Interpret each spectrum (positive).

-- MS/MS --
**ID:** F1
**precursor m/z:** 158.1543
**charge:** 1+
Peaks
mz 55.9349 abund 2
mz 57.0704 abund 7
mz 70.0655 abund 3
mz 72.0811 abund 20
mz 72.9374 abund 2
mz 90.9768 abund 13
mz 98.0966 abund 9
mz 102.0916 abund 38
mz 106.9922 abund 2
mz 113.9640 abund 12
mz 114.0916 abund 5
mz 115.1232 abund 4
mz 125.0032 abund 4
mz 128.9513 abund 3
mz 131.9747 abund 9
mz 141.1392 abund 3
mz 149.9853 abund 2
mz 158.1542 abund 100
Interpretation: C9H20NO+; most likely C9H19NO as [M+H]+. No structure assigned. Confidence 0.90. Observed at 5.3 min.
Peak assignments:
- m/z 57.0704 C4H9+ loss of C5H11NO
- m/z 70.0655 C4H8N+ loss of C5H12O
- m/z 72.0811 C4H10N+ loss of C5H10O
- m/z 98.0966 C6H12N+ loss of C3H8O
- m/z 102.0916 C5H12NO+ loss of C4H8
- m/z 114.0916 C6H12NO+ loss of C3H8
- m/z 158.1542 C9H20NO+ precursor
Possible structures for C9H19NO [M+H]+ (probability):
- 0.11 N-(2-methylpropyl)pentanamide, CCCCC(=O)NCC(C)C
- 0.08 3-methyl-N-(2-methylpropyl)butanamide, CC(C)CNC(=O)CC(C)C
- 0.04 N,N-dibutylformamide, CCCCN(C=O)CCCC
- 0.77 something else

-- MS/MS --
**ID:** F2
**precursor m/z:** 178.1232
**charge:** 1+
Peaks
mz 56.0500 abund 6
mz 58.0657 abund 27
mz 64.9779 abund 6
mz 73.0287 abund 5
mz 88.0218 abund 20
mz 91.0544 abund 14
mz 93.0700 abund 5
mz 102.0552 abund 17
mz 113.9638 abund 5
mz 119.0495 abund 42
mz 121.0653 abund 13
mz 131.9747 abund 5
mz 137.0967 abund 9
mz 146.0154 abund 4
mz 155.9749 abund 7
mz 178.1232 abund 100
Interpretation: The ion is C11H16NO+. Confidence 1.00. Observed at 4.8 min.
Peak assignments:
- m/z 56.0500 C3H6N+ loss of C8H10O
- m/z 58.0657 C3H8N+ loss of C8H8O
- m/z 91.0544 C7H7+ loss of C4H9NO
- m/z 93.0700 C7H9+ loss of C4H7NO
- m/z 119.0495 C8H7O+ loss of C3H9N
- m/z 121.0653 C8H9O+ loss of C3H7N
- m/z 137.0967 C9H13O+ loss of C2H3N
- m/z 178.1232 C11H16NO+ precursor
Possible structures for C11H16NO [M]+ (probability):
- 0.26 trimethyl(phenacyl)azanium, C[N+](C)(C)CC(=O)c1ccccc1
- 0.20 (2-formylphenyl)methyl-trimethylazanium, C[N+](C)(C)Cc1ccccc1C=O
- 0.13 (3-formylphenyl)methyl-trimethylazanium, C[N+](C)(C)Cc1cccc(C=O)c1
- 0.12 [(E)-2-(4-hydroxyphenyl)ethenyl]-trimethylazanium, C[N+](C)(C)C=Cc1ccc(O)cc1
- 0.05 (4-formylphenyl)methyl-trimethylazanium, C[N+](C)(C)Cc1ccc(C=O)cc1
- 0.24 something else

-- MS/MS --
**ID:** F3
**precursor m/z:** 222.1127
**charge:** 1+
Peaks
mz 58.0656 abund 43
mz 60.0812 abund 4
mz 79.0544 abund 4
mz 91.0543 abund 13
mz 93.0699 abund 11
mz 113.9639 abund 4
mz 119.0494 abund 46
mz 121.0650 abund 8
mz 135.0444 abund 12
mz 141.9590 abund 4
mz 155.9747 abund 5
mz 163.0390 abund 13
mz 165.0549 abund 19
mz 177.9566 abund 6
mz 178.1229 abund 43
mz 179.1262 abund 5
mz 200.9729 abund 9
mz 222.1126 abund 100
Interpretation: The ion is C12H16NO3+. Confidence 1.00. Observed at 4.2 min.
Peak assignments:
- m/z 58.0656 C3H8N+ loss of C9H8O3
- m/z 60.0812 C3H10N+ loss of C9H6O3
- m/z 79.0544 C6H7+ loss of C6H9NO3
- m/z 91.0543 C7H7+ loss of C5H9NO3
- m/z 93.0699 C7H9+ loss of C5H7NO3
- m/z 119.0494 C8H7O+ loss of C4H9NO2
- m/z 121.0650 C8H9O+ loss of C4H7NO2
- m/z 135.0444 C8H7O2+ loss of C4H9NO
- m/z 163.0390 C9H7O3+ loss of C3H9N
- m/z 165.0549 C9H9O3+ loss of C3H7N
- m/z 178.1229 C11H16NO+ loss of CO2
- m/z 222.1126 C12H16NO3+ precursor

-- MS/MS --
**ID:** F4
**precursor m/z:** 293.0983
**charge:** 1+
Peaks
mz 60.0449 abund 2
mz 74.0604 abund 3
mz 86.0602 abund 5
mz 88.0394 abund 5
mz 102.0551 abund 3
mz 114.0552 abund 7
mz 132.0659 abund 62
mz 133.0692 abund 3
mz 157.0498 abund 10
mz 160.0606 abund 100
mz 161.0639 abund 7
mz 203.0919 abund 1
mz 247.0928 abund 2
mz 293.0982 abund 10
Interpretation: Level 2: EDTA | C10H16N2O8 | [M+H]+ | O=C(O)CN(CCN(CC(=O)O)CC(=O)O)CC(=O)O. Class: Organic acids and derivatives / Carboxylic acids and derivatives. Observed at 4.7 min.
Peak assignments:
- m/z 60.0449 C2H6NO+
- m/z 74.0604 C3H8NO+
- m/z 86.0602 C4H8NO+
- m/z 88.0394 C3H6NO2+
- m/z 102.0551 C4H8NO2+ loss of C6H9NO6
- m/z 114.0552 C5H8NO2+ loss of C5H9NO6
- m/z 132.0659 C5H10NO3+ loss of C5H7NO5
- m/z 160.0606 C6H10NO4+ (*CCN(CC(=O)O)CC(=O)O)
- m/z 247.0928 C9H15N2O6+ loss of CH2O2
- m/z 293.0982 C10H17N2O8+ precursor

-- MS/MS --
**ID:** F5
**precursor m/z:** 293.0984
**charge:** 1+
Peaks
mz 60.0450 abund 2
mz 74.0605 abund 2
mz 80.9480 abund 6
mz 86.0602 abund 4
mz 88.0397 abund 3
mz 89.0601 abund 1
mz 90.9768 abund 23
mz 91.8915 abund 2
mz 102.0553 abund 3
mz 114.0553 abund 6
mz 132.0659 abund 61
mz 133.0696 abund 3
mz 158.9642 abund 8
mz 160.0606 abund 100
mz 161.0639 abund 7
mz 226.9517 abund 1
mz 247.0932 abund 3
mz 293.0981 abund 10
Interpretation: Putatively EDTA (C10H16N2O8, [M+H]+): O=C(O)CN(CCN(CC(=O)O)CC(=O)O)CC(=O)O. Observed at 6.0 min.
Peak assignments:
- m/z 60.0450 C2H6NO+
- m/z 74.0605 C3H8NO+
- m/z 86.0602 C4H8NO+
- m/z 88.0397 C3H6NO2+
- m/z 102.0553 C4H8NO2+ loss of C6H9NO6
- m/z 114.0553 C5H8NO2+ loss of C5H9NO6
- m/z 132.0659 C5H10NO3+ loss of C5H7NO5
- m/z 160.0606 C6H10NO4+ (*CCN(CC(=O)O)CC(=O)O)
- m/z 247.0932 C9H15N2O6+ loss of CH2O2
- m/z 293.0981 C10H17N2O8+ precursor

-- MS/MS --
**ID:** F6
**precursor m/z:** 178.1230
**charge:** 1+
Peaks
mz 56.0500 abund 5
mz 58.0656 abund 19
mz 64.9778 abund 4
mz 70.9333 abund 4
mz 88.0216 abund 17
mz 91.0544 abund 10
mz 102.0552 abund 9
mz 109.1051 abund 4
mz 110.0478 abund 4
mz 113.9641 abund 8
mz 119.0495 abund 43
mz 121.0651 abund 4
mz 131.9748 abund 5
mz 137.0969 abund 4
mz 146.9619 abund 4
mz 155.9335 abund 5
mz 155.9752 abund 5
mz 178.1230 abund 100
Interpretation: The ion is C11H16NO+. Confidence 1.00. Observed at 5.2 min.
Peak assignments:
- m/z 56.0500 C3H6N+ loss of C8H10O
- m/z 58.0656 C3H8N+ loss of C8H8O
- m/z 91.0544 C7H7+ loss of C4H9NO
- m/z 119.0495 C8H7O+ loss of C3H9N
- m/z 121.0651 C8H9O+ loss of C3H7N
- m/z 137.0969 C9H13O+ loss of C2H3N
- m/z 178.1230 C11H16NO+ precursor
Possible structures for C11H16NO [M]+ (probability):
- 0.30 trimethyl(phenacyl)azanium, C[N+](C)(C)CC(=O)c1ccccc1
- 0.23 (2-formylphenyl)methyl-trimethylazanium, C[N+](C)(C)Cc1ccccc1C=O
- 0.08 (3-formylphenyl)methyl-trimethylazanium, C[N+](C)(C)Cc1cccc(C=O)c1
- 0.05 (4-formylphenyl)methyl-trimethylazanium, C[N+](C)(C)Cc1ccc(C=O)cc1
- 0.34 something else

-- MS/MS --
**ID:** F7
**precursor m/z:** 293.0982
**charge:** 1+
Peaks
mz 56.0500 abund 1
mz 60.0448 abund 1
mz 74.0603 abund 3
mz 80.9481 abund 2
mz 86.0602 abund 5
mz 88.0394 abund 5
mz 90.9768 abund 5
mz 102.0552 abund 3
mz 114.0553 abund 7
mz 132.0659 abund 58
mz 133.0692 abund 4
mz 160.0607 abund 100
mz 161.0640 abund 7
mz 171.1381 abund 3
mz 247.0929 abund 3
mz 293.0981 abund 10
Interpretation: EDTA, C10H16N2O8, [M+H]+, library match (level 2). SMILES C(=O)(O)CN(CCN(CC(=O)O)CC(=O)O)CC(=O)O. Compound class: Organic acids and derivatives > Carboxylic acids and derivatives. Observed at 5.4 min.
Peak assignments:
- m/z 56.0500 C3H6N+
- m/z 60.0448 C2H6NO+
- m/z 74.0603 C3H8NO+
- m/z 86.0602 C4H8NO+
- m/z 88.0394 C3H6NO2+
- m/z 102.0552 C4H8NO2+ loss of C6H9NO6
- m/z 114.0553 C5H8NO2+ loss of C5H9NO6
- m/z 132.0659 C5H10NO3+ loss of C5H7NO5
- m/z 160.0607 C6H10NO4+ (*CCN(CC(=O)O)CC(=O)O)
- m/z 247.0929 C9H15N2O6+ loss of CH2O2
- m/z 293.0981 C10H17N2O8+ precursor

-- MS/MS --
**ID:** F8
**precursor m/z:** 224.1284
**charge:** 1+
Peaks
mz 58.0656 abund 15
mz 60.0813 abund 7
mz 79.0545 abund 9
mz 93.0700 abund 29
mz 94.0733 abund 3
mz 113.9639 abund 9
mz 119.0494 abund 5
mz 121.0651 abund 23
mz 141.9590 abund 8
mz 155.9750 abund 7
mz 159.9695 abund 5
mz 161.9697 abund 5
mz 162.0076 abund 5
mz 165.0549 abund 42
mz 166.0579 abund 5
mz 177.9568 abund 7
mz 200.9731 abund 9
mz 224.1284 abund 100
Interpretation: The ion is C12H18NO3+. Confidence 1.00. Observed at 4.4 min.
Peak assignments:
- m/z 58.0656 C3H8N+ loss of C9H10O3
- m/z 60.0813 C3H10N+ loss of C9H8O3
- m/z 79.0545 C6H7+ loss of C6H11NO3
- m/z 93.0700 C7H9+ loss of C5H9NO3
- m/z 119.0494 C8H7O+ loss of C4H11NO2
- m/z 121.0651 C8H9O+ loss of C4H9NO2
- m/z 165.0549 C9H9O3+ loss of C3H9N
- m/z 224.1284 C12H18NO3+ precursor

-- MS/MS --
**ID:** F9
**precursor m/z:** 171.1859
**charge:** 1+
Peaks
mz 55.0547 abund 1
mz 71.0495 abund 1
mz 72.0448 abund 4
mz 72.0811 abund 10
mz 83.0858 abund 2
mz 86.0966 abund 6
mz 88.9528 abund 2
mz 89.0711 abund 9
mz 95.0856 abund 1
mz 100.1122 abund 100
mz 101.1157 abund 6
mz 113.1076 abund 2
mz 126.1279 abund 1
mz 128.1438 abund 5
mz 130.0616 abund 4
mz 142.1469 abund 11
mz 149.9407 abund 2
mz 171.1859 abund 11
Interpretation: C10H23N2+; most likely C10H22N2 as [M+H]+. No structure assigned. Confidence 0.90. Observed at 6.5 min.
Peak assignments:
- m/z 72.0811 C4H10N+ loss of C6H13N
- m/z 86.0966 C5H12N+ loss of C5H11N
- m/z 100.1122 C6H14N+ loss of C4H9N
- m/z 128.1438 C8H18N+ loss of C2H5N
- m/z 171.1859 C10H23N2+ precursor

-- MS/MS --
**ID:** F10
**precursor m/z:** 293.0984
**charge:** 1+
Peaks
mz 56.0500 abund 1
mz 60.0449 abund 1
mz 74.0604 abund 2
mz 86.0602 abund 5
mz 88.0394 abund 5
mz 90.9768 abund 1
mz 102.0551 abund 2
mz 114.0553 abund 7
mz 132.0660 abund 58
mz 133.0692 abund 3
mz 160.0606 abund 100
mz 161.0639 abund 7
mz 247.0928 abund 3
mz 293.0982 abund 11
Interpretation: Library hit: EDTA; C10H16N2O8; [M+H]+; O=C(O)CN(CCN(CC(=O)O)CC(=O)O)CC(=O)O. Observed at 4.9 min.
Peak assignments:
- m/z 56.0500 C3H6N+
- m/z 60.0449 C2H6NO+
- m/z 74.0604 C3H8NO+
- m/z 86.0602 C4H8NO+
- m/z 88.0394 C3H6NO2+
- m/z 102.0551 C4H8NO2+ loss of C6H9NO6
- m/z 114.0553 C5H8NO2+ loss of C5H9NO6
- m/z 132.0660 C5H10NO3+ loss of C5H7NO5
- m/z 160.0606 C6H10NO4+ (*CCN(CC(=O)O)CC(=O)O)
- m/z 247.0928 C9H15N2O6+ loss of CH2O2
- m/z 293.0982 C10H17N2O8+ precursor

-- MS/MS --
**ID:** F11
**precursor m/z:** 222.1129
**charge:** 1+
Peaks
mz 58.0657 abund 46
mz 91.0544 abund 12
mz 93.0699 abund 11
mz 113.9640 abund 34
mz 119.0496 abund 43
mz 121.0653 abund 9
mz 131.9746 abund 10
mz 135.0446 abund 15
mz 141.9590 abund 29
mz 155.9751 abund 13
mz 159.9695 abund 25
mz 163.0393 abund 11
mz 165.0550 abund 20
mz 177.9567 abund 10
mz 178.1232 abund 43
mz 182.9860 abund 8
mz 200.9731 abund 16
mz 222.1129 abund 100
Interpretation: The ion is C12H16NO3+. Confidence 1.00. Observed at 4.8 min.
Peak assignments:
- m/z 58.0657 C3H8N+ loss of C9H8O3
- m/z 91.0544 C7H7+ loss of C5H9NO3
- m/z 93.0699 C7H9+ loss of C5H7NO3
- m/z 119.0496 C8H7O+ loss of C4H9NO2
- m/z 121.0653 C8H9O+ loss of C4H7NO2
- m/z 135.0446 C8H7O2+ loss of C4H9NO
- m/z 163.0393 C9H7O3+ loss of C3H9N
- m/z 165.0550 C9H9O3+ loss of C3H7N
- m/z 178.1232 C11H16NO+ loss of CO2
- m/z 222.1129 C12H16NO3+ precursor

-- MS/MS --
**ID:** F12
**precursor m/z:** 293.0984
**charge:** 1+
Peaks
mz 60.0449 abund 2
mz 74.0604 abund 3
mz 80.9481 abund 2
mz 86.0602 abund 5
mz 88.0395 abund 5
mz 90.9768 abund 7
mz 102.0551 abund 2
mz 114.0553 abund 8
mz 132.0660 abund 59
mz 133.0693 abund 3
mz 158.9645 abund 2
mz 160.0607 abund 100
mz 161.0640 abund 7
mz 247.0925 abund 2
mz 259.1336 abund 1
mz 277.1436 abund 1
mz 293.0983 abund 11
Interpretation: EDTA, C10H16N2O8, [M+H]+, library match (level 2). SMILES O=C(O)CN(CCN(CC(=O)O)CC(=O)O)CC(=O)O. Class: Organic acids and derivatives / Carboxylic acids and derivatives. Observed at 5.6 min.
Peak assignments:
- m/z 60.0449 C2H6NO+
- m/z 74.0604 C3H8NO+
- m/z 86.0602 C4H8NO+
- m/z 88.0395 C3H6NO2+
- m/z 102.0551 C4H8NO2+ loss of C6H9NO6
- m/z 114.0553 C5H8NO2+ loss of C5H9NO6
- m/z 132.0660 C5H10NO3+ loss of C5H7NO5
- m/z 160.0607 C6H10NO4+ (*CCN(CC(=O)O)CC(=O)O)
- m/z 247.0925 C9H15N2O6+ loss of CH2O2
- m/z 293.0983 C10H17N2O8+ precursor

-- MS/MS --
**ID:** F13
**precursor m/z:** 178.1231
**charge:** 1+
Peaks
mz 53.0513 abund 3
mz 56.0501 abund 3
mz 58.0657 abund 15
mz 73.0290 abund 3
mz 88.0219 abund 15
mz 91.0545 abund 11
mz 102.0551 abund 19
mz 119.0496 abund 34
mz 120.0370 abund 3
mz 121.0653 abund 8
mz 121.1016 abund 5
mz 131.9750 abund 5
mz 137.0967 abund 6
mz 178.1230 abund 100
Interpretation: The ion is C11H16NO+. Confidence 0.99. Observed at 4.6 min.
Peak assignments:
- m/z 56.0501 C3H6N+ loss of C8H10O
- m/z 58.0657 C3H8N+ loss of C8H8O
- m/z 91.0545 C7H7+ loss of C4H9NO
- m/z 119.0496 C8H7O+ loss of C3H9N
- m/z 121.0653 C8H9O+ loss of C3H7N
- m/z 121.1016 C9H13+ loss of C2H3NO
- m/z 137.0967 C9H13O+ loss of C2H3N
- m/z 178.1230 C11H16NO+ precursor
Possible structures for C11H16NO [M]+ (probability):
- 0.08 (2-formylphenyl)methyl-trimethylazanium, C[N+](C)(C)Cc1ccccc1C=O
- 0.05 [(E)-2-(4-hydroxyphenyl)ethenyl]-trimethylazanium, C[N+](C)(C)C=Cc1ccc(O)cc1
- 0.87 something else

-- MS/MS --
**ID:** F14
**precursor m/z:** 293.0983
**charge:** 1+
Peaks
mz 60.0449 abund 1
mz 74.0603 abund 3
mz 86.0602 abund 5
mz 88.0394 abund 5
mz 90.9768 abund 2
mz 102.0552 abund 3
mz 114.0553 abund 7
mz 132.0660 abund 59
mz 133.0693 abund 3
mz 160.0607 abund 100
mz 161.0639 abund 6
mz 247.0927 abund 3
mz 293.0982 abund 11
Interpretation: Putatively EDTA (C10H16N2O8, [M+H]+): O=C(O)CN(CCN(CC(=O)O)CC(=O)O)CC(=O)O. Belongs to Organic acids and derivatives > Carboxylic acids and derivatives. Observed at 5.1 min.
Peak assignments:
- m/z 60.0449 C2H6NO+
- m/z 74.0603 C3H8NO+
- m/z 86.0602 C4H8NO+
- m/z 88.0394 C3H6NO2+
- m/z 102.0552 C4H8NO2+ loss of C6H9NO6
- m/z 114.0553 C5H8NO2+ loss of C5H9NO6
- m/z 132.0660 C5H10NO3+ loss of C5H7NO5
- m/z 160.0607 C6H10NO4+ (*CCN(CC(=O)O)CC(=O)O)
- m/z 247.0927 C9H15N2O6+ loss of CH2O2
- m/z 293.0982 C10H17N2O8+ precursor

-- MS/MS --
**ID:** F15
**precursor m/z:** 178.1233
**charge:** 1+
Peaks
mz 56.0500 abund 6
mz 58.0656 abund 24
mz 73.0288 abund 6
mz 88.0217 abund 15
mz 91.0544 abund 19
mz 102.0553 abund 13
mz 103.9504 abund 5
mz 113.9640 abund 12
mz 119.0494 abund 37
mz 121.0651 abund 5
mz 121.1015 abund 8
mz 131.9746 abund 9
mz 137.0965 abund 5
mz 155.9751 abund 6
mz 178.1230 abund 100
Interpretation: The ion is C11H16NO+. Confidence 1.00. Observed at 5.6 min.
Peak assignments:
- m/z 56.0500 C3H6N+ loss of C8H10O
- m/z 58.0656 C3H8N+ loss of C8H8O
- m/z 91.0544 C7H7+ loss of C4H9NO
- m/z 119.0494 C8H7O+ loss of C3H9N
- m/z 121.0651 C8H9O+ loss of C3H7N
- m/z 121.1015 C9H13+ loss of C2H3NO
- m/z 137.0965 C9H13O+ loss of C2H3N
- m/z 178.1230 C11H16NO+ precursor
Possible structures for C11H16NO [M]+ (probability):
- 0.26 trimethyl(phenacyl)azanium, C[N+](C)(C)CC(=O)c1ccccc1
- 0.20 (2-formylphenyl)methyl-trimethylazanium, C[N+](C)(C)Cc1ccccc1C=O
- 0.13 (3-formylphenyl)methyl-trimethylazanium, C[N+](C)(C)Cc1cccc(C=O)c1
- 0.12 [(E)-2-(4-hydroxyphenyl)ethenyl]-trimethylazanium, C[N+](C)(C)C=Cc1ccc(O)cc1
- 0.05 (4-formylphenyl)methyl-trimethylazanium, C[N+](C)(C)Cc1ccc(C=O)cc1
- 0.24 something else

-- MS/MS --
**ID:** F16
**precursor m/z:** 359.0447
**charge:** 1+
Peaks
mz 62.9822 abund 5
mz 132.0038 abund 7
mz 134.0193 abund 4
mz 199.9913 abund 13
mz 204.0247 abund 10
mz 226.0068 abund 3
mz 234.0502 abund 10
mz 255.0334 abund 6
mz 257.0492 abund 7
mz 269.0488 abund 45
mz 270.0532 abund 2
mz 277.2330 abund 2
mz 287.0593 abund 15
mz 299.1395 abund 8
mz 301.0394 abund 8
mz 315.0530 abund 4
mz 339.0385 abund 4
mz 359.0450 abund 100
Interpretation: No confident match or formula. Observed at 4.5 min.

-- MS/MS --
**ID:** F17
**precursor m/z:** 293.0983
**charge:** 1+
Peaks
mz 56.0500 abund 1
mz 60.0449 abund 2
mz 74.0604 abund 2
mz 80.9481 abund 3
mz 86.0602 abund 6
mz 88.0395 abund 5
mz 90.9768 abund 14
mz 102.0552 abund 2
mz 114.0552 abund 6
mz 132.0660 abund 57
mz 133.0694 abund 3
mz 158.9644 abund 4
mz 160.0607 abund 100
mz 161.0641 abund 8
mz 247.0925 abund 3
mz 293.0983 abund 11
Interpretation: Level 2: EDTA | C10H16N2O8 | [M+H]+ | O=C(O)CN(CCN(CC(=O)O)CC(=O)O)CC(=O)O. Observed at 5.8 min.
Peak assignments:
- m/z 56.0500 C3H6N+
- m/z 60.0449 C2H6NO+
- m/z 74.0604 C3H8NO+
- m/z 86.0602 C4H8NO+
- m/z 88.0395 C3H6NO2+
- m/z 102.0552 C4H8NO2+ loss of C6H9NO6
- m/z 114.0552 C5H8NO2+ loss of C5H9NO6
- m/z 132.0660 C5H10NO3+ loss of C5H7NO5
- m/z 160.0607 C6H10NO4+ (*CCN(CC(=O)O)CC(=O)O)
- m/z 247.0925 C9H15N2O6+ loss of CH2O2
- m/z 293.0983 C10H17N2O8+ precursor

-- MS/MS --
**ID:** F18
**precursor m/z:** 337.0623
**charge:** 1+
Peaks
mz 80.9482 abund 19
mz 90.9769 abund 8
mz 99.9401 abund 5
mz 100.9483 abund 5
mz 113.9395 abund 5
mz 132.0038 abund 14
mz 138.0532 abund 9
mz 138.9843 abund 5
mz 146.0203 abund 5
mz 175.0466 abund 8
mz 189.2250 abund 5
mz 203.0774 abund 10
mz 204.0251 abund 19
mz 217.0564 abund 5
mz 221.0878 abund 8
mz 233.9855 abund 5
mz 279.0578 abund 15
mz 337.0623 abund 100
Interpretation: No confident match or formula. Observed at 5.7 min.

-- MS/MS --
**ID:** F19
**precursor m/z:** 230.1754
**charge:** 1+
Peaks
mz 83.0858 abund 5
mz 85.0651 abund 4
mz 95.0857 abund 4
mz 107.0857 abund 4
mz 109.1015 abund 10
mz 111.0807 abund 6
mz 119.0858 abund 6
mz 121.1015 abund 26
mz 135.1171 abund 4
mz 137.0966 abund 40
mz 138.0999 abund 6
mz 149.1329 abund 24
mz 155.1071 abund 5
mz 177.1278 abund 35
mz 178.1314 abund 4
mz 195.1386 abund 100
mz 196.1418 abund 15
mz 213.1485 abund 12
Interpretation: C12H24NO3+; most likely C12H20O3 as [M+NH4]+. No structure assigned. Likely class: Lactones. Confidence 0.96. Observed at 4.7 min.
Peak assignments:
- m/z 83.0858 C6H11+ loss of C6H13NO3
- m/z 107.0857 C8H11+ loss of C4H13NO3
- m/z 109.1015 C8H13+ loss of C4H11NO3
- m/z 111.0807 C7H11O+ loss of C5H13NO2
- m/z 119.0858 C9H11+ loss of C3H13NO3
- m/z 121.1015 C9H13+ loss of C3H11NO3
- m/z 137.0966 C9H13O+ loss of C3H11NO2
- m/z 149.1329 C11H17+ loss of CH7NO3
- m/z 155.1071 C9H15O2+ loss of C3H9NO
- m/z 177.1278 C12H17O+ loss of 2 H2O + NH3
- m/z 195.1386 C12H19O2+ loss of H2O + NH3
- m/z 213.1485 C12H21O3+ loss of NH3

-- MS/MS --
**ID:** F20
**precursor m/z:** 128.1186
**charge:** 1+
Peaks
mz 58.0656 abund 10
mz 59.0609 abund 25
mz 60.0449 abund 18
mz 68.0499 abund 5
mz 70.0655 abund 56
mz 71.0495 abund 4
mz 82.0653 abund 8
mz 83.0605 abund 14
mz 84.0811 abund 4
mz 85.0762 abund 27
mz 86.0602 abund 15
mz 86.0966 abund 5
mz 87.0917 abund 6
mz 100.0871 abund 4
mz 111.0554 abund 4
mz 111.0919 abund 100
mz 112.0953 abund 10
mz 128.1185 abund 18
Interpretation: The ion is C6H14N3+. Confidence 1.00. Observed at 7.1 min.
Peak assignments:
- m/z 58.0656 C3H8N+ loss of C3H6N2
- m/z 59.0609 C2H7N2+ loss of C4H7N
- m/z 68.0499 C4H6N+ loss of C2H8N2
- m/z 70.0655 C4H8N+ loss of C2H6N2
- m/z 82.0653 C5H8N+ loss of CH6N2
- m/z 83.0605 C4H7N2+ loss of C2H7N
- m/z 84.0811 C5H10N+ loss of CH4N2
- m/z 85.0762 C4H9N2+ loss of C2H5N
- m/z 86.0966 C5H12N+ loss of CH2N2
- m/z 87.0917 C4H11N2+ loss of C2H3N
- m/z 100.0871 C4H10N3+ loss of C2H4
- m/z 111.0919 C6H11N2+ loss of NH3
- m/z 128.1185 C6H14N3+ precursor
Possible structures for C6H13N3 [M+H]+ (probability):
- 0.10 2-(2-methyl-4,5-dihydroimidazol-1-yl)ethanamine, CC1=NCCN1CCN
- 0.90 something else

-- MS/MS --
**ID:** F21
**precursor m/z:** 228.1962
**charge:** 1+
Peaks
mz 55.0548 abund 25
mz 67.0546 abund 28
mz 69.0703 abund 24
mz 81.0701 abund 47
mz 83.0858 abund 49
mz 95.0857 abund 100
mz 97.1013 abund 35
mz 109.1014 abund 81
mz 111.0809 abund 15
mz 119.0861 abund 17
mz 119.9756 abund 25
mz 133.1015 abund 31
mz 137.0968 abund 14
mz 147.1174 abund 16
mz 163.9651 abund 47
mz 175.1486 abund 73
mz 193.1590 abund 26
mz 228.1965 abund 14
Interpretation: The ion is C13H26NO2+. Likely class: Fatty Acyls. Confidence 1.00. Observed at 5.1 min.
Peak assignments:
- m/z 55.0548 C4H7+ loss of C9H19NO2
- m/z 67.0546 C5H7+ loss of C8H19NO2
- m/z 69.0703 C5H9+ loss of C8H17NO2
- m/z 81.0701 C6H9+ loss of C7H17NO2
- m/z 83.0858 C6H11+ loss of C7H15NO2
- m/z 95.0857 C7H11+ loss of C6H15NO2
- m/z 97.1013 C7H13+ loss of C6H13NO2
- m/z 109.1014 C8H13+ loss of C5H13NO2
- m/z 111.0809 C7H11O+ loss of C6H15NO
- m/z 119.0861 C9H11+ loss of C4H15NO2
- m/z 133.1015 C10H13+ loss of C3H13NO2
- m/z 147.1174 C11H15+ loss of C2H11NO2
- m/z 175.1486 C13H19+ loss of 2 H2O + NH3
- m/z 193.1590 C13H21O+ loss of H2O + NH3
- m/z 228.1965 C13H26NO2+ precursor

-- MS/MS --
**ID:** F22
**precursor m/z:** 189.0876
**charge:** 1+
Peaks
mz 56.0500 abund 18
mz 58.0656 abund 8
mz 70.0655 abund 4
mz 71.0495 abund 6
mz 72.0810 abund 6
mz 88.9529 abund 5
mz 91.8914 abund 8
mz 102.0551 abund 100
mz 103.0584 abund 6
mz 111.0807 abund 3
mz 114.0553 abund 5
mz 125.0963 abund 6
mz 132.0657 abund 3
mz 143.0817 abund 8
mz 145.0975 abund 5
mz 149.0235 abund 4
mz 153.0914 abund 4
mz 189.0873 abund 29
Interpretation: The ion is C7H13N2O4+. Possibly formed in the source. Confidence 1.00. Observed at 4.2 min.
Peak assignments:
- m/z 56.0500 C3H6N+ loss of C4H7NO4
- m/z 58.0656 C3H8N+ loss of C4H5NO4
- m/z 70.0655 C4H8N+ loss of C3H5NO4
- m/z 71.0495 C4H7O+ loss of C3H6N2O3
- m/z 72.0810 C4H10N+ loss of C3H3NO4
- m/z 102.0551 C4H8NO2+ loss of C3H5NO2
- m/z 114.0553 C5H8NO2+ loss of C2H5NO2
- m/z 143.0817 C6H11N2O2+ loss of CH2O2
- m/z 145.0975 C6H13N2O2+ loss of CO2
- m/z 189.0873 C7H13N2O4+ precursor

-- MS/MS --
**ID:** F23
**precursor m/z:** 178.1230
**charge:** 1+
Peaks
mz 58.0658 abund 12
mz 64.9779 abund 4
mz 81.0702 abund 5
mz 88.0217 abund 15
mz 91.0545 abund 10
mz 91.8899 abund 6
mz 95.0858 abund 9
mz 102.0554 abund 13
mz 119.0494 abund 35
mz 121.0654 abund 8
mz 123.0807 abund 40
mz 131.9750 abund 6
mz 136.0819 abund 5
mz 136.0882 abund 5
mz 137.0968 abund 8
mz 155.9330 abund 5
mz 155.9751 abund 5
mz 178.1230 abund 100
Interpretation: The ion is C11H16NO+. Confidence 1.00. Observed at 5.9 min.
Peak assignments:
- m/z 58.0658 C3H8N+ loss of C8H8O
- m/z 81.0702 C6H9+ loss of C5H7NO
- m/z 91.0545 C7H7+ loss of C4H9NO
- m/z 95.0858 C7H11+ loss of C4H5NO
- m/z 119.0494 C8H7O+ loss of C3H9N
- m/z 121.0654 C8H9O+ loss of C3H7N
- m/z 123.0807 C8H11O+ loss of C3H5N
- m/z 136.0882 C9H12O+•
- m/z 137.0968 C9H13O+ loss of C2H3N
- m/z 178.1230 C11H16NO+ precursor
Possible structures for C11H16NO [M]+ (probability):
- 0.33 (2-formylphenyl)methyl-trimethylazanium, C[N+](C)(C)Cc1ccccc1C=O
- 0.16 trimethyl(phenacyl)azanium, C[N+](C)(C)CC(=O)c1ccccc1
- 0.13 (3-formylphenyl)methyl-trimethylazanium, C[N+](C)(C)Cc1cccc(C=O)c1
- 0.05 (4-formylphenyl)methyl-trimethylazanium, C[N+](C)(C)Cc1ccc(C=O)cc1
- 0.33 something else

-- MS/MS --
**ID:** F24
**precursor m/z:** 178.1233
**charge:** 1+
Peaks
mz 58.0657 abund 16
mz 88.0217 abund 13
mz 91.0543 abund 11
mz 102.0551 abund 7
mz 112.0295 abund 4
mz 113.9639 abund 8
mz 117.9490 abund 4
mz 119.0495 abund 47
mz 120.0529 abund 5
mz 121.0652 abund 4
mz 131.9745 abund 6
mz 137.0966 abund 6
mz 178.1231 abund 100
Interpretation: The ion is C11H16NO+. Confidence 1.00. Observed at 5.7 min.
Peak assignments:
- m/z 58.0657 C3H8N+ loss of C8H8O
- m/z 91.0543 C7H7+ loss of C4H9NO
- m/z 119.0495 C8H7O+ loss of C3H9N
- m/z 121.0652 C8H9O+ loss of C3H7N
- m/z 137.0966 C9H13O+ loss of C2H3N
- m/z 178.1231 C11H16NO+ precursor
Possible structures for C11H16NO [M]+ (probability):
- 0.17 (3-formylphenyl)methyl-trimethylazanium, C[N+](C)(C)Cc1cccc(C=O)c1
- 0.17 (2-formylphenyl)methyl-trimethylazanium, C[N+](C)(C)Cc1ccccc1C=O
- 0.16 trimethyl(phenacyl)azanium, C[N+](C)(C)CC(=O)c1ccccc1
- 0.04 (4-formylphenyl)methyl-trimethylazanium, C[N+](C)(C)Cc1ccc(C=O)cc1
- 0.46 something else

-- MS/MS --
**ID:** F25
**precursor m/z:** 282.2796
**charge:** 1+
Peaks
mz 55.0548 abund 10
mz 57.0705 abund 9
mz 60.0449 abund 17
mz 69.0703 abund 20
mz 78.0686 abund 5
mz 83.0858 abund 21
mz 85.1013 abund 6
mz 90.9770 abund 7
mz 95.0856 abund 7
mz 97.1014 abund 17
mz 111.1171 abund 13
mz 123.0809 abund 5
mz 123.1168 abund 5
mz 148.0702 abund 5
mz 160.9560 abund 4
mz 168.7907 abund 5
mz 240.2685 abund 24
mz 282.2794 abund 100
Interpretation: The ion is C18H36NO+. Confidence 1.00. Observed at 5.8 min.
Peak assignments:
- m/z 55.0548 C4H7+
- m/z 57.0705 C4H9+
- m/z 60.0449 C2H6NO+
- m/z 69.0703 C5H9+
- m/z 83.0858 C6H11+ loss of C12H25NO
- m/z 85.1013 C6H13+ loss of C12H23NO
- m/z 95.0856 C7H11+ loss of C11H25NO
- m/z 97.1014 C7H13+ loss of C11H23NO
- m/z 111.1171 C8H15+ loss of C10H21NO
- m/z 123.0809 C8H11O+ loss of C10H25N
- m/z 123.1168 C9H15+ loss of C9H21NO
- m/z 240.2685 C16H34N+ loss of C2H2O
- m/z 282.2794 C18H36NO+ precursor
Possible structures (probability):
- 0.37 N-[(E)-hexadec-2-enyl]acetamide, CCCCCCCCCCCCCC=CCNC(C)=O as [M+H]+
- 0.08 N-[(2S,3R)-3-hydroxyhexadecan-2-yl]acetamide, CCCCCCCCCCCCCC(O)C(C)NC(C)=O as [M+H-H2O]+
- 0.55 something else

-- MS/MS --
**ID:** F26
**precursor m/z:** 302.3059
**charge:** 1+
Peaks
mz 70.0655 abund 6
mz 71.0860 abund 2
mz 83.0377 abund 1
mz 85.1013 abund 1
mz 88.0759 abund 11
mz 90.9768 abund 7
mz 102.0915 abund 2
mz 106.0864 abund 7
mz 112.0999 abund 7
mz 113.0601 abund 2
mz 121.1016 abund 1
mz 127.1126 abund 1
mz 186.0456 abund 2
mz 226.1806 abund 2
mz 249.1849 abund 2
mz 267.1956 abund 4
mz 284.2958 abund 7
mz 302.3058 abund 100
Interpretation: The ion is C18H40NO2+. Likely class: Fatty Acyls. Confidence 1.00. Observed at 5.5 min.
Peak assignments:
- m/z 71.0860 C5H11+
- m/z 85.1013 C6H13+
- m/z 121.1016 C9H13+ loss of C9H27NO2
- m/z 127.1126 C8H15O+ loss of C10H25NO
- m/z 284.2958 C18H38NO+ loss of H2O
- m/z 302.3058 C18H40NO2+ precursor

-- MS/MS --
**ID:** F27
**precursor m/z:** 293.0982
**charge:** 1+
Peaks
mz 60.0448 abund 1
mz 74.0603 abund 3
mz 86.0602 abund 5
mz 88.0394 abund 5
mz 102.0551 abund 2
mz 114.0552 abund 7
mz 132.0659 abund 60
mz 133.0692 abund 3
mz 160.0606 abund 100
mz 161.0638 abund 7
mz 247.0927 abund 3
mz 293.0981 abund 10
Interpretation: Neutral formula C10H16N2O8 ([M+H]+); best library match EDTA, SMILES O=C(O)CN(CCN(CC(=O)O)CC(=O)O)CC(=O)O. Observed at 4.4 min.
Peak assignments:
- m/z 60.0448 C2H6NO+
- m/z 74.0603 C3H8NO+
- m/z 86.0602 C4H8NO+
- m/z 88.0394 C3H6NO2+
- m/z 102.0551 C4H8NO2+ loss of C6H9NO6
- m/z 114.0552 C5H8NO2+ loss of C5H9NO6
- m/z 132.0659 C5H10NO3+ loss of C5H7NO5
- m/z 160.0606 C6H10NO4+ (*CCN(CC(=O)O)CC(=O)O)
- m/z 247.0927 C9H15N2O6+ loss of CH2O2
- m/z 293.0981 C10H17N2O8+ precursor

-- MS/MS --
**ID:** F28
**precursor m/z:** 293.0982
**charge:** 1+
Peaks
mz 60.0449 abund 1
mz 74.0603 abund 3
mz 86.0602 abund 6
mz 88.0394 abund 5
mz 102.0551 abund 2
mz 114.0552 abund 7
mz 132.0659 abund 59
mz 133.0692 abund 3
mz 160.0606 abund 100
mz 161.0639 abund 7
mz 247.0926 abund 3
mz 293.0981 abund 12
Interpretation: Level 2: EDTA | C10H16N2O8 | [M+H]+ | O=C(O)CN(CCN(CC(=O)O)CC(=O)O)CC(=O)O. Observed at 4.5 min.
Peak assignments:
- m/z 60.0449 C2H6NO+
- m/z 74.0603 C3H8NO+
- m/z 86.0602 C4H8NO+
- m/z 88.0394 C3H6NO2+
- m/z 102.0551 C4H8NO2+ loss of C6H9NO6
- m/z 114.0552 C5H8NO2+ loss of C5H9NO6
- m/z 132.0659 C5H10NO3+ loss of C5H7NO5
- m/z 160.0606 C6H10NO4+ (*CCN(CC(=O)O)CC(=O)O)
- m/z 247.0926 C9H15N2O6+ loss of CH2O2
- m/z 293.0981 C10H17N2O8+ precursor

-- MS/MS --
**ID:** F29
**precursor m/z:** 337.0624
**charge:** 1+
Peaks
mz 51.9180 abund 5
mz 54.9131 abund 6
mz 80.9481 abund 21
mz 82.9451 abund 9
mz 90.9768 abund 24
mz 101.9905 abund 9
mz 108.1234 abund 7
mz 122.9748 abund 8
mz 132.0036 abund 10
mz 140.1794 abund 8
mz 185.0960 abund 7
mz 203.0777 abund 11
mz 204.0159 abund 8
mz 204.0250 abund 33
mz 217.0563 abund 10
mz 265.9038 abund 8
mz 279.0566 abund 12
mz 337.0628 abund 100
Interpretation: Unknown. Observed at 5.9 min.

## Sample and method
Sample origin: Rattus norvegicus
MS platform: Q Exactive
Sex: female
Dataset: Nicotine Feeding Response Metabolomics
